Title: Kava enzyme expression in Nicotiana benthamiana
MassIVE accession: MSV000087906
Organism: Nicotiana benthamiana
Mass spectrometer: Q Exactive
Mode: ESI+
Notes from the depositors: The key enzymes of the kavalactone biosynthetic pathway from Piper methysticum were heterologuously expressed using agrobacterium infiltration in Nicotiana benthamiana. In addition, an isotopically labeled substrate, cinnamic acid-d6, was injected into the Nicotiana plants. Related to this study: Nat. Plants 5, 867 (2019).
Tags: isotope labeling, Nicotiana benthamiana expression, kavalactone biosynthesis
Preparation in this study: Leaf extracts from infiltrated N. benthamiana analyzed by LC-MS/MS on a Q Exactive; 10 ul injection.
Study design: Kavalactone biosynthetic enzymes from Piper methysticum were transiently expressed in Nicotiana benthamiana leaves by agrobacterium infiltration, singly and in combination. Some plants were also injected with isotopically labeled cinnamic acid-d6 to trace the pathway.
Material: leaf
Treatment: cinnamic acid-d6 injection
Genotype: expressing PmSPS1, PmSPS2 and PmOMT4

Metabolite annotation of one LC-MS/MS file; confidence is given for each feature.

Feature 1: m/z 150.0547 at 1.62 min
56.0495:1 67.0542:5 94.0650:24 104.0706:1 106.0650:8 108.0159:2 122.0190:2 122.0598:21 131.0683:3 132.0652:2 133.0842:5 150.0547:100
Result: Ion formula C8H8NO2+; adduct and structure open.
Fragment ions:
67.0542 C5H7+ loss of C3HNO2
94.0650 C6H8N+ loss of C2O2
106.0650 C7H8N+ loss of CO2
122.0598 C7H8NO+ loss of CO
150.0547 precursor
Structure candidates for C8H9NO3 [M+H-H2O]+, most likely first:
0.46 Pyridoxal, Cc1ncc(CO)c(C=O)c1O
0.54 none of these

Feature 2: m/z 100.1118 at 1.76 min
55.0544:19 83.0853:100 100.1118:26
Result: Ion formula C6H14N+; adduct and structure open.
Fragment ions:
55.0544 C4H7+ loss of C2H7N
83.0853 C6H11+ loss of NH3
100.1118 precursor

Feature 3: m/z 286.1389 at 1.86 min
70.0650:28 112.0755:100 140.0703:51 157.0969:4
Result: Likely formula C12H19N3O5 ([M+H]+, ion C12H20N3O5+). Class: Carboxylic acids and derivatives.
Fragment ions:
70.0650 C4H8N+
112.0755 C6H10NO+ loss of C6H10N2O4
140.0703 C7H10NO2+ loss of C5H10N2O3
157.0969 C7H13N2O2+ loss of C5H7NO3
Structure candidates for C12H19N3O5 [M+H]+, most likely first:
0.15 CC(=O)N1CCCC1C(=O)NC(CCC(N)=O)C(=O)O (in silico)
0.85 none of these

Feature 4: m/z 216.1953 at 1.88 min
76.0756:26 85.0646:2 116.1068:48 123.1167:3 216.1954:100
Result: Ion formula C12H26NO2+; adduct and structure open.
Fragment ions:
76.0756 C3H10NO+ loss of C9H16O
85.0646 C5H9O+ loss of C7H17NO
116.1068 C6H14NO+ loss of C6H12O
123.1167 C9H15+ loss of C3H11NO2
216.1954 precursor

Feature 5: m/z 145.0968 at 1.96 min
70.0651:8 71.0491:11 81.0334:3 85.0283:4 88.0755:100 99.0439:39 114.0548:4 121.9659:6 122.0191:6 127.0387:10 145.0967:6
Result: Likely formula C6H12N2O2 ([M+H]+, ion C6H13N2O2+).
Fragment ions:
70.0651 C4H8N+ loss of C2H5NO2
71.0491 C4H7O+ loss of C2H6N2O
85.0283 C4H5O2+ loss of C2H8N2
88.0755 C4H10NO+ loss of C2H3NO
99.0439 C5H7O2+ loss of CH6N2
114.0548 C5H8NO2+ loss of CH5N
145.0967 precursor
Structure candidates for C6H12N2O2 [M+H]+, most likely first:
0.47 N-methylmorpholine-4-carboxamide, CNC(=O)N1CCOCC1
0.53 none of these

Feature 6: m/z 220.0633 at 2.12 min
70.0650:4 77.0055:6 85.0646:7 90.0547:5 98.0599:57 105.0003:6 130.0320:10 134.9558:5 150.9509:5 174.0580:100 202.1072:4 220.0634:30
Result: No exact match. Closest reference: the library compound, CC12CCC(=O)N1C(C(=O)O)CS2 ([M+H]+ 202.0532), shifted by +18.0106 (+H2O). 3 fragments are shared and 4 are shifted. Ion formula C8H14NO4S+. The link is tentative.
Fragment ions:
70.0650 C4H8N+ loss of C4H6O4S
77.0055 C2H5OS+ loss of C6H9NO3
98.0599 C5H8NO+ loss of C3H6O3S
105.0003 C3H5O2S+ loss of C5H9NO2
174.0580 C7H12NO2S+ loss of CH2O2
220.0634 precursor

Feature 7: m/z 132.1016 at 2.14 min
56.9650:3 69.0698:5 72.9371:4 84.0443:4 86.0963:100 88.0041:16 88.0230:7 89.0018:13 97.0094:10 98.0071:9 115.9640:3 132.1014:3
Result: Likely formula C6H13NO2 ([M+H]+, ion C6H14NO2+). Class: Carboxylic acids and derivatives.
Fragment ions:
69.0698 C5H9+ loss of CH5NO2
84.0443 C4H6NO+ loss of C2H8O
86.0963 C5H12N+ loss of CH2O2
132.1014 precursor
Structure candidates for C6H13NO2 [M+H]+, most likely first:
0.13 Leucine, CC(C)CC(N)C(=O)O
0.06 Isoleucine, CCC(C)C(N)C(=O)O
0.04 Norleucine, CCCCC(N)C(=O)O
0.77 none of these

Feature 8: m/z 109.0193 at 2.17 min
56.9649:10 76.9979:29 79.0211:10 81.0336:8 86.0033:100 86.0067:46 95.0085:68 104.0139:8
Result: Not annotated.

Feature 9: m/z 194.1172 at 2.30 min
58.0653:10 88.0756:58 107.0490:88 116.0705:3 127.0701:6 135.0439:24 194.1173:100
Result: Ion formula C11H16NO2+; adduct and structure open.
Fragment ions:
58.0653 C3H8N+ loss of C8H8O2
88.0756 C4H10NO+ loss of C7H6O
107.0490 C7H7O+ loss of C4H9NO
135.0439 C8H7O2+ loss of C3H9N
194.1173 precursor
Structure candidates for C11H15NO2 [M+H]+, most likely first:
0.12 3-(4-hydroxyphenyl)-N,N-dimethylpropanamide, CN(C)C(=O)CCc1ccc(O)cc1
0.05 2-(morpholin-4-ylmethyl)phenol, Oc1ccccc1CN1CCOCC1
0.05 N-[(2-hydroxyphenyl)methyl]butanamide, CCCC(=O)NCc1ccccc1O
0.04 N-[(2-hydroxyphenyl)methyl]-2-methylpropanamide, CC(C)C(=O)NCc1ccccc1O
0.74 none of these

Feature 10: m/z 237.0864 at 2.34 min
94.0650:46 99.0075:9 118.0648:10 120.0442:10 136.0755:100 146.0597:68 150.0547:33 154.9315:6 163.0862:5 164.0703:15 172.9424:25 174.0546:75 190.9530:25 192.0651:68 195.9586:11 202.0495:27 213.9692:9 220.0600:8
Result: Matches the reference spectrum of Formylkynurenine. Formula C11H12N2O4, ion [M+H]+, structure C(=O)(O)C(N)CC(=O)c1ccccc1NC=O. Compound class: Organic oxygen compounds / Organooxygen compounds.
Fragment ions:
94.0650 C6H8N+ loss of C5H5NO4
99.0075 C4H3O3+ loss of C7H10N2O
118.0648 C8H8N+ loss of C3H5NO4
120.0442 C7H6NO+ loss of C4H7NO3
136.0755 C8H10NO+ loss of C3H3NO3
146.0597 C9H8NO+ loss of C2H5NO3
150.0547 C8H8NO2+ loss of C3H5NO2
163.0862 C9H11N2O+ loss of C2H2O3
164.0703 C9H10NO2+ loss of C2H3NO2
174.0546 C10H8NO2+ loss of CH5NO2
192.0651 C10H10NO3+ loss of CH3NO
202.0495 C11H8NO3+ loss of H2O + NH3
220.0600 C11H10NO4+ loss of NH3

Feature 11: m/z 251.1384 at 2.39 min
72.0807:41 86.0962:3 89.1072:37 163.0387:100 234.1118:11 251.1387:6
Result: Formula C13H18N2O3, ion [M+H]+. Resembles Caffeoyl putrescin (c1(O)cc(C=CC(=O)NCCCCN)ccc1O) but not peak for peak; possibly an isomer.
Fragment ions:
72.0807 C4H10N+ loss of C9H9NO3
89.1072 C4H13N2+ loss of C9H6O3
163.0387 C9H7O3+ loss of C4H12N2
234.1118 C13H16NO3+ loss of NH3
251.1387 precursor

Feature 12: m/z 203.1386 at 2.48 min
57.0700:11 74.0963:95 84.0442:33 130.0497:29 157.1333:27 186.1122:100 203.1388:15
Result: Likely formula C9H18N2O3 ([M+H]+, ion C9H19N2O3+). Class: Carboxylic acids and derivatives.
Fragment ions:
57.0700 C4H9+ loss of C5H10N2O3
74.0963 C4H12N+ loss of C5H7NO3
84.0442 C4H6NO+ loss of C5H13NO2
130.0497 C5H8NO3+ loss of C4H11N
157.1333 C8H17N2O+ loss of CH2O2
186.1122 C9H16NO3+ loss of NH3
203.1388 precursor
Structure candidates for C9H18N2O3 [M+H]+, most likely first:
0.05 2-amino-5-(butylamino)-5-oxopentanoic acid, CCCCNC(=O)CCC(N)C(=O)O
0.05 2-amino-5-(2-methylpropylamino)-5-oxopentanoic acid, CC(C)CNC(=O)CCC(N)C(=O)O (in silico)
0.90 none of these
